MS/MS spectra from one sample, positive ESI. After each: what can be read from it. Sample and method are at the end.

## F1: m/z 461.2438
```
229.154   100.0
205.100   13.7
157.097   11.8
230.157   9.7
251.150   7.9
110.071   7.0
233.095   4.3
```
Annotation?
Peaks explained: 229.154 C11H21N2O3+, 157.097 C7H13N2O2+, 110.071 C5H8N3+. Composition C20H37N4O6S+; not identified further. Class: Carboxylic acids and derivatives. RT 2.4 min.

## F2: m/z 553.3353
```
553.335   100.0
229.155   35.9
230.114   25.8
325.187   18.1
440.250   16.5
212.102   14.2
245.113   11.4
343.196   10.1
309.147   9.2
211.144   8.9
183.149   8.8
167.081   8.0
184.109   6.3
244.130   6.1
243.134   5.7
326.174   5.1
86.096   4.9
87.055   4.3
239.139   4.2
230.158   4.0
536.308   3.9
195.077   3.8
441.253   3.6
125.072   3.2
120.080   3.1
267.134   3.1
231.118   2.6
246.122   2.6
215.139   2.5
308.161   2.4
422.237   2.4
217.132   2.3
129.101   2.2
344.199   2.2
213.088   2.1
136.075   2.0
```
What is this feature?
Fragment formulas: 325.187 C15H25N4O4+, 229.155 C11H21N2O3+, 212.102 C9H14N3O3+. Ion C26H45N6O7+, likely [M+H]+ of C26H44N6O7; structure open. RT 2.5 min.

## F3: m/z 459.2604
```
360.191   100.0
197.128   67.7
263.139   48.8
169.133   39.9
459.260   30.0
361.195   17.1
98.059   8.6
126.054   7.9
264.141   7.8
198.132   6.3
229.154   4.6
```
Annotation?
Assigned ions: 360.191 C19H26N3O4+, 263.139 C14H19N2O3+, 197.128 C10H17N2O2+. Ion C24H35N4O5+, likely [M+H]+ of C24H34N4O5; structure open. RT 2.5 min.
Chance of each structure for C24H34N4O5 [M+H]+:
  CC(C)C(N)C(=O)N1CCCC1C(=O)N1CCCC1C(=O)NC(Cc1ccccc1)C(=O)O (in silico): 23%
  something else: 77%

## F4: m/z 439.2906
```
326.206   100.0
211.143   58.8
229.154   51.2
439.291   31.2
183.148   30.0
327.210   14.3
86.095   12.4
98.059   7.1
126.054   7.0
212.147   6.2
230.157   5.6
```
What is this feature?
Assigned ions: 326.206 C16H28N3O4+, 229.154 C11H21N2O3+, 211.143 C11H19N2O2+, 183.148 C10H19N2O+, 98.059 C5H8NO+, 86.095 C5H12N+. Ion C22H39N4O5+, likely [M+H]+ of C22H38N4O5; structure open. RT 2.5 min.
Chance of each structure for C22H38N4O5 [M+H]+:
  CC(C)CC(N)C(=O)N1CCCC1C(=O)N1CCCC1C(=O)NC(CC(C)C)C(=O)O: 9%
  CCC(C)C(N)C(=O)N1CCCC1C(=O)N1CCCC1C(=O)NC(CC(C)C)C(=O)O (in silico): 7%
  CCC(C)C(NC(=O)C1CCCN1C(=O)C1CCCN1C(=O)C(N)CC(C)C)C(=O)O (in silico): 4%
  CCC(C)C(N)C(=O)N1CCCC1C(=O)N1CCCC1C(=O)NC(C(=O)O)C(C)CC (in silico): 4%
  something else: 76%

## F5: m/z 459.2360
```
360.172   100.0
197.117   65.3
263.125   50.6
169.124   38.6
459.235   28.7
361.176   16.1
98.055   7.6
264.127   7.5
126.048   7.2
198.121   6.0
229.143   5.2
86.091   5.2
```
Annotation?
Unassigned. RT 2.5 min.

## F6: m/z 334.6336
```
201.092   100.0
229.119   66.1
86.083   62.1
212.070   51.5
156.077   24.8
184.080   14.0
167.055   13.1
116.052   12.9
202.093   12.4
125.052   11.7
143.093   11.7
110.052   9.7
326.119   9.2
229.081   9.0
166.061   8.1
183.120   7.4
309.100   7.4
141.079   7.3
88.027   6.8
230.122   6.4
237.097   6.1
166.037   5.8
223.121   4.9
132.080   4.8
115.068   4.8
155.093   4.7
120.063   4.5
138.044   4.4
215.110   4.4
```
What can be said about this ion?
No confident match or formula. RT 2.6 min.

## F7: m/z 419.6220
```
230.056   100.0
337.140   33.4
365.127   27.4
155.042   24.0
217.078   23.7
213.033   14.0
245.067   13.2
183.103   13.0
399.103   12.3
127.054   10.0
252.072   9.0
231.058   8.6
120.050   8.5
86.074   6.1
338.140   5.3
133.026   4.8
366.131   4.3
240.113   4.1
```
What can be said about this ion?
Unknown. RT 2.6 min.

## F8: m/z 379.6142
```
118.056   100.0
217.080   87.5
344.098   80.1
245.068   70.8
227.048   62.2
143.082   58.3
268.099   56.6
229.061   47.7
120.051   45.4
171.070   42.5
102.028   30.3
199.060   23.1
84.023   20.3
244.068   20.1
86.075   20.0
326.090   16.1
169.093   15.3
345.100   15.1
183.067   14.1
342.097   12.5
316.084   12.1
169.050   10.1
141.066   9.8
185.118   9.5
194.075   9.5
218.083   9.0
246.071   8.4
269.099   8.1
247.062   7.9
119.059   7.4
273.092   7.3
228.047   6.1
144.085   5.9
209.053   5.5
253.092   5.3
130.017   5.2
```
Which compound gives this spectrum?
No annotation. RT 2.7 min.

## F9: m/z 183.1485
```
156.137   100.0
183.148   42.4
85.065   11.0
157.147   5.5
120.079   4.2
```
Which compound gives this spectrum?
Fragments: 156.137 C9H18NO+, 85.065 C5H9O+. Ion C10H19N2O+, likely [M+H]+ of C10H18N2O; structure open. RT 2.8 min.

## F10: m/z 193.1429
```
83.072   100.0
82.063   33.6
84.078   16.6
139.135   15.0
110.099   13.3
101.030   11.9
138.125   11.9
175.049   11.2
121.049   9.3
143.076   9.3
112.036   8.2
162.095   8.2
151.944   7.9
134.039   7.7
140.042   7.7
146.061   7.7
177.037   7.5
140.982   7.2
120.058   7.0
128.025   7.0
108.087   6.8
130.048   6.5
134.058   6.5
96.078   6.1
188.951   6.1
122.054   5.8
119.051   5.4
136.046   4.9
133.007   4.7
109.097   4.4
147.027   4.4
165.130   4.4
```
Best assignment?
No confident match or formula. RT 3.5 min.

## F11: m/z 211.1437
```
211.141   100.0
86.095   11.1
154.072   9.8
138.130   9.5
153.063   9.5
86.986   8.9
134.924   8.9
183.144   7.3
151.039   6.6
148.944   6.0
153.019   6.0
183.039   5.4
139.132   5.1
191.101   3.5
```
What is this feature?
Not annotated. RT 5.5 min.

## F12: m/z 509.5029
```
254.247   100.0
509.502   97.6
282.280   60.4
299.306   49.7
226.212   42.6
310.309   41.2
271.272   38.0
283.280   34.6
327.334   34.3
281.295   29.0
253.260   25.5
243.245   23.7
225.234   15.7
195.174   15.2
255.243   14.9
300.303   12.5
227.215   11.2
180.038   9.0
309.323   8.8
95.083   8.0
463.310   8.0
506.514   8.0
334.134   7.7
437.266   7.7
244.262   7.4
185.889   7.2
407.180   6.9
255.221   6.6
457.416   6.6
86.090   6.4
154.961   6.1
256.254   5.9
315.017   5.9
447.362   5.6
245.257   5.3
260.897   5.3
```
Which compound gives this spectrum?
Fragment formulas: 310.309 C20H40NO+, 299.306 C18H39N2O+, 282.280 C18H36NO+, 254.247 C16H32NO+. Ion C32H65N2O2+, likely [M+H]+ of C32H64N2O2; structure open. RT 9.3 min.
Chance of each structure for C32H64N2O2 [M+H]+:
  N-[2-(tetradecanoylamino)ethyl]hexadecanamide, CCCCCCCCCCCCCCCC(=O)NCCNC(=O)CCCCCCCCCCCCC: 50%
  something else: 50%

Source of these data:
Species named by the depositors: Homo sapiens
Instrument: maXis
Setting: aerobic
Extract: SPE, 100% methanol elution
Method: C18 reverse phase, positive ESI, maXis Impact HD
Material: culture supernatant
Strain: Streptococcus sp. OBRC6
Medium: tryptic soy broth
Title: HMP cultures full set
Keywords: bacteria, cultures, gut
Repository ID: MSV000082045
